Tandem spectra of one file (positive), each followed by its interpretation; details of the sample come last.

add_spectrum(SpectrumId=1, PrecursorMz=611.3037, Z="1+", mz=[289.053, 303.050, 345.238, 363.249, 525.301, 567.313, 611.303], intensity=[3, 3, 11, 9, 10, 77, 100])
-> Ion C29H48NaO12+, likely [M+Na]+ of C29H48O12; structure open. (p = 0.92). RT = 355 s

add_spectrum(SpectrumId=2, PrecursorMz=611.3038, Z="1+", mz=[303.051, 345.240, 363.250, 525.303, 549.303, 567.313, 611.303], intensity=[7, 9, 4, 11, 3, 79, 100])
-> Ion C29H48NaO12+, likely [M+Na]+ of C29H48O12; structure open. (p = 0.91). RT = 356 s

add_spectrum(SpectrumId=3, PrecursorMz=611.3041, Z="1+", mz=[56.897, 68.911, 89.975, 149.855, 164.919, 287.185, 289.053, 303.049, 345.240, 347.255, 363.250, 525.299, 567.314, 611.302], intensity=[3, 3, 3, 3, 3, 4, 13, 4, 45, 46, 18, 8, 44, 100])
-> Ion C29H48NaO12+, likely [M+Na]+ of C29H48O12; structure open. (p = 0.96). RT = 358 s

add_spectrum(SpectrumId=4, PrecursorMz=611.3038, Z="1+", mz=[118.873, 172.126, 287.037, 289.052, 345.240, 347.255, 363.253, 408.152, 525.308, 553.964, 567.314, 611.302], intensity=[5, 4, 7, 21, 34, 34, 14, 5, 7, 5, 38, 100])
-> Main product ions: 567.314 C28H48NaO10+, 345.240 C20H34NaO3+. Ion C29H48NaO12+, likely [M+Na]+ of C29H48O12; structure open. Class: Prenol lipids. (p = 0.95). RT = 352 s

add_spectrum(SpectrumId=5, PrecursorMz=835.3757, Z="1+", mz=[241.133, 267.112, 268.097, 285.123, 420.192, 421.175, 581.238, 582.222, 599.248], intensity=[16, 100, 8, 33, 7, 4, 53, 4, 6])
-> No confident match or formula. RT = 364 s

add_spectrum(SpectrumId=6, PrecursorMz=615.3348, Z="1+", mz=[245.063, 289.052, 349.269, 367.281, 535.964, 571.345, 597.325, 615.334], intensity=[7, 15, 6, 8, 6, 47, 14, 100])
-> Fragments: 571.345 C28H52NaO10+, 289.052 C9H14NaO9+. Ion C29H52NaO12+, likely [M+Na]+ of C29H52O12; structure open. (p = 0.90). RT = 358 s

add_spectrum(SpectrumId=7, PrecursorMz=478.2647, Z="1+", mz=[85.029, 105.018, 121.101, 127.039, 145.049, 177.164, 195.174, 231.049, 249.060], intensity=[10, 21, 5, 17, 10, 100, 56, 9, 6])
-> Ion C22H40NO10+, likely [M+NH4]+ of C22H36O10; structure open. (p = 0.99). RT = 338 s

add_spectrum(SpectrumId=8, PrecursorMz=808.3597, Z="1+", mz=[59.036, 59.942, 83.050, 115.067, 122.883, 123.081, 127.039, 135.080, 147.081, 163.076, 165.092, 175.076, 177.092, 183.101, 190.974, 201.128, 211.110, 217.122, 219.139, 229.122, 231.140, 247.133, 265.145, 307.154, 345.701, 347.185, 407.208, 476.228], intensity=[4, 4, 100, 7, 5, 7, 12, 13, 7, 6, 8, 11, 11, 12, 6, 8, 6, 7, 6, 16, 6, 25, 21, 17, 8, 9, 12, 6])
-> Assigned ions: 265.145 C15H21O4+, 247.133 C15H19O3+, 83.050 C5H7O+. Ion C36H58NO19+, likely [M+NH4]+ of C36H54O19; structure open. (p = 0.94). RT = 345 s

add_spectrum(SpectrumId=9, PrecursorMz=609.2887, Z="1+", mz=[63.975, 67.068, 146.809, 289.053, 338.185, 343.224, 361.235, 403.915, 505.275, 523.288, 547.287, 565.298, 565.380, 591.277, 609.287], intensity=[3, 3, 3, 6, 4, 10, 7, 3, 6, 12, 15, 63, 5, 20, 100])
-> Ion C29H46NaO12+, likely [M+Na]+ of C29H46O12; structure open. (p = 0.95). RT = 338 s

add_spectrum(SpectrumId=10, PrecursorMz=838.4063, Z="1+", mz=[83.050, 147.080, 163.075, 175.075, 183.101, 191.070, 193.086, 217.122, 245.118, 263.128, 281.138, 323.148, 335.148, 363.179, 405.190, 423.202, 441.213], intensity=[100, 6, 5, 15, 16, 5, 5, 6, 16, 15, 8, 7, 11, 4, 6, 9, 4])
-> No confident match or formula. RT = 355 s

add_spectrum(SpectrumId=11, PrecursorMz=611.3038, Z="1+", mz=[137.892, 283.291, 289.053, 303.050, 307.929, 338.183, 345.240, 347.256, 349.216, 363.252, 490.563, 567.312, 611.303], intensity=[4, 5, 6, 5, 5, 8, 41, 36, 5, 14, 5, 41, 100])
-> Peaks explained: 567.312 C28H48NaO10+, 345.240 C20H34NaO3+. Ion C29H48NaO12+, likely [M+Na]+ of C29H48O12; structure open. (p = 0.94). RT = 359 s

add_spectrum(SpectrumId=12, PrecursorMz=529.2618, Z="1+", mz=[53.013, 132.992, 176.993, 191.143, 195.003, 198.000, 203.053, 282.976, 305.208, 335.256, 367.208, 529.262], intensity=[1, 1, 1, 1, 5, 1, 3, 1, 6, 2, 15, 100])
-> Ion C24H42NaO11+, likely [M+Na]+ of C24H42O11; structure open. (p = 0.93). RT = 360 s

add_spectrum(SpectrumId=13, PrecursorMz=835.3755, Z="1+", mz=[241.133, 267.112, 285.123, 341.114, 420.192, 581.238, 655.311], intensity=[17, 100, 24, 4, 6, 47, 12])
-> Unassigned. RT = 367 s

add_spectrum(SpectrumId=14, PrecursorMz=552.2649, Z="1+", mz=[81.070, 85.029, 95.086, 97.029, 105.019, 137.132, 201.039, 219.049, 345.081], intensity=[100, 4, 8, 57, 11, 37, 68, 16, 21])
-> Fragments: 201.039 C8H9O6+, 97.029 C5H5O2+, 81.070 C6H9+. Ion C24H42NO13+, likely [M+NH4]+ of C24H38O13; structure open. Class: Fatty Acyls. (p = 0.99). RT = 341 s

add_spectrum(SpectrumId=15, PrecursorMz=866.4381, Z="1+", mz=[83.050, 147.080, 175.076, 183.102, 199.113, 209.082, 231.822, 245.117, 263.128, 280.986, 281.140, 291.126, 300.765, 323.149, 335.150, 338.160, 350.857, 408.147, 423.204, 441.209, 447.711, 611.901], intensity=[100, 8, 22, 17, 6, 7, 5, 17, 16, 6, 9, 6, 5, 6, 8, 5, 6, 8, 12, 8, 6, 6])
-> Not annotated. RT = 356 s

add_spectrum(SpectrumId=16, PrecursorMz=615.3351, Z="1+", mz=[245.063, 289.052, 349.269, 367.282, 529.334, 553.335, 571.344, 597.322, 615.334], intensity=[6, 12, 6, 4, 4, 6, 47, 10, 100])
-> Ion C29H52NaO12+, likely [M+Na]+ of C29H52O12; structure open. (p = 0.91). RT = 350 s

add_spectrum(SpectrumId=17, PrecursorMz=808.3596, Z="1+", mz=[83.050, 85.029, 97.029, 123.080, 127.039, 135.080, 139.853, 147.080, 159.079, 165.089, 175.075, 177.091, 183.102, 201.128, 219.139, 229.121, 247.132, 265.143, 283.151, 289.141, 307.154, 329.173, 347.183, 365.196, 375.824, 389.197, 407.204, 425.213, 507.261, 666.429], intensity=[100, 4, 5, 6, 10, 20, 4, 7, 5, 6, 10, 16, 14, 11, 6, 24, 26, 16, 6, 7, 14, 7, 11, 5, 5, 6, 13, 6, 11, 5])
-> Ion C36H58NO19+, likely [M+NH4]+ of C36H54O19; structure open. (p = 0.95). RT = 346 s

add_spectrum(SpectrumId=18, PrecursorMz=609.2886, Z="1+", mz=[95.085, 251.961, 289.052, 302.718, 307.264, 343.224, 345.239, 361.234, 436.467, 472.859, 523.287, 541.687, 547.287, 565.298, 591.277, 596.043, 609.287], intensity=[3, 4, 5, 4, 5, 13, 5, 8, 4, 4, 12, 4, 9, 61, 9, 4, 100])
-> Ion C29H46NaO12+, likely [M+Na]+ of C29H46O12; structure open. (p = 0.93). RT = 339 s

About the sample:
Sample origin: Senecio
MS platform: Orbitrap Fusion
Setting: botanical garden, adult live plants
Material: leaf
Dataset: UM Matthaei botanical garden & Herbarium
Tags: Plant peptides
